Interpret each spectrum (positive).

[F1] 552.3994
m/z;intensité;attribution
95.085;19;C7H11+
97.108;17;
99.080;18;C6H11O+
119.084;28;C9H11+
133.104;17;
141.036;19;
155.182;18;
172.114;16;
221.047;19;
227.144;18;
230.116;16;C14H16NO2+
231.179;18;
257.240;40;
264.127;19;
289.224;17;
295.187;25;C17H27O4+
313.200;55;
331.213;87;
332.220;27;
411.379;100;C26H51O3+
412.382;20;
419.181;45;
Assignment: Fragments are those of a lysophosphatidylethanolamine. Mass fits LPE 23:0, C28H58NO7P, as [M+H]+. Elutes at 9.1 min.

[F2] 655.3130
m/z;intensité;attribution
175.016;25;
181.024;59;C7H5N2O4+
184.073;24;
227.043;30;
231.072;20;
239.042;17;
253.211;20;
283.107;38;
313.116;65;
313.155;18;
313.213;16;
331.125;19;
339.288;16;
369.184;53;
370.190;19;
487.128;18;
543.189;90;C27H24FN8O4+
544.190;52;
599.251;100;C31H32FN8O4+ (C4H8 lost)
600.251;42;
653.421;23;
655.311;58;C35H40FN8O4+ (precursor)
Assignment: Best formula C35H39FN8O4 as [M+H]+; not identified further. Elutes at 7.3 min.

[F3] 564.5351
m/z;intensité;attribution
250.251;14;C17H32N+
251.258;3;
252.269;6;
262.254;100;
263.257;27;
264.270;31;
265.269;9;
280.265;18;
281.267;4;
282.279;10;C18H36NO+
283.285;3;
290.283;3;
528.522;2;
546.527;7;
547.528;3;
Assignment: ceramide; Cer 36:2;O2; C36H69NO3; [M+H]+. Elutes at 12.9 min.

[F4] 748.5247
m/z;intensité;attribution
91.054;9;C7H7+
105.068;9;
109.100;9;C8H13+
119.086;7;C9H11+
121.101;7;C9H13+
129.054;7;C6H9O3+
131.085;7;C10H11+
133.103;7;
145.101;7;C11H13+
175.147;8;C13H19+
184.073;100;
185.075;11;
203.178;9;C15H23+
292.300;8;C20H38N+
359.256;43;C23H35O3+
360.258;14;
361.272;48;C23H37O3+
362.275;10;
388.262;20;C27H34NO+
390.275;17;
607.506;12;C41H67O3+
745.550;7;
Assignment: Ion formula C43H75NO7P+; adduct and structure open. Class: Glycerophospholipids. Estimated probability 1.00. Elutes at 11.9 min.

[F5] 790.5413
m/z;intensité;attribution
109.105;9;
119.089;5;
131.087;7;
145.097;5;
155.013;5;
157.104;6;
159.121;6;
184.074;36;C12H10NO+
185.078;6;
247.240;6;C18H31+
265.252;16;C18H33O+
308.299;7;
337.271;7;C21H37O3+
339.289;9;C21H39O3+
354.282;7;
385.271;5;
457.233;7;C23H38O7P+
495.402;6;C30H55O5+
605.550;15;
649.520;100;C43H69O4+
650.524;47;
651.525;15;
Assignment: Ion formula C45H77NO8P+; adduct and structure open. Class: Glycerophospholipids. Estimated probability 0.97. Elutes at 11.9 min.

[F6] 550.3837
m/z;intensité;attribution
98.984;15;H4O4P+
137.131;7;C10H17+
149.092;6;
155.008;11;C3H8O5P+
155.117;8;
163.113;6;
184.075;7;C12H10NO+
203.121;7;
204.941;6;
223.216;7;
226.928;7;
335.326;8;C23H43O+
358.963;7;
375.217;6;
378.368;27;C25H48NO+
409.365;100;C26H49O3+
410.368;29;
419.951;7;
489.338;9;
494.007;7;
509.235;9;
510.252;14;
Assignment: Ion formula probably C28H57NO7P+. Class: Glycerophospholipids. Estimated probability 0.77. Elutes at 8.3 min.

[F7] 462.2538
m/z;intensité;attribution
117.064;26;C4H9N2O2+
129.101;21;C6H13N2O+
132.101;66;C6H14NO2+
145.059;44;C5H9N2O3+
147.113;10;C6H15N2O2+
159.112;19;C7H15N2O2+
169.095;15;C8H13N2O2+
173.127;50;C8H17N2O2+
187.107;49;C8H15N2O3+
188.110;11;
199.105;12;
201.123;24;C9H17N2O3+
215.103;23;
216.132;11;C9H18N3O3+
219.132;100;C9H19N2O4+
226.115;23;
227.099;11;
244.127;46;C10H18N3O4+
244.164;25;C11H22N3O3+
247.072;19;
313.149;16;C13H21N4O5+
331.158;14;C13H23N4O6+
Assignment: Likely formula C19H35N5O8 ([M+H]+, ion C19H36N5O8+). Estimated probability 0.94. Elutes at 2.5 min.

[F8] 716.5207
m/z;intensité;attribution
95.085;4;C7H11+
109.100;5;C8H13+
123.117;3;
137.132;3;
239.235;7;C16H31O+
263.235;6;C18H31O+
282.277;2;
306.277;7;C20H36NO+
307.281;2;
313.272;4;C19H37O3+
337.272;5;C21H37O3+
575.502;100;C37H67O4+
576.504;39;
577.508;11;
Assignment: PE 34:2, C39H74NO8P, [M+H]+; phosphatidylethanolamine by its class-specific fragments. Elutes at 12.0 min.

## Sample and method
Sample origin: Homo sapiens
Mass spectrometer: maXis
Study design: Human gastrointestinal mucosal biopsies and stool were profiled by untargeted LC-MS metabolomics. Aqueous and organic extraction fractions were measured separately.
Method: organic extract, maXis
Material: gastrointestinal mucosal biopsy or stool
Title: Human dataset
Keywords: Human, Gastrointestinal tract
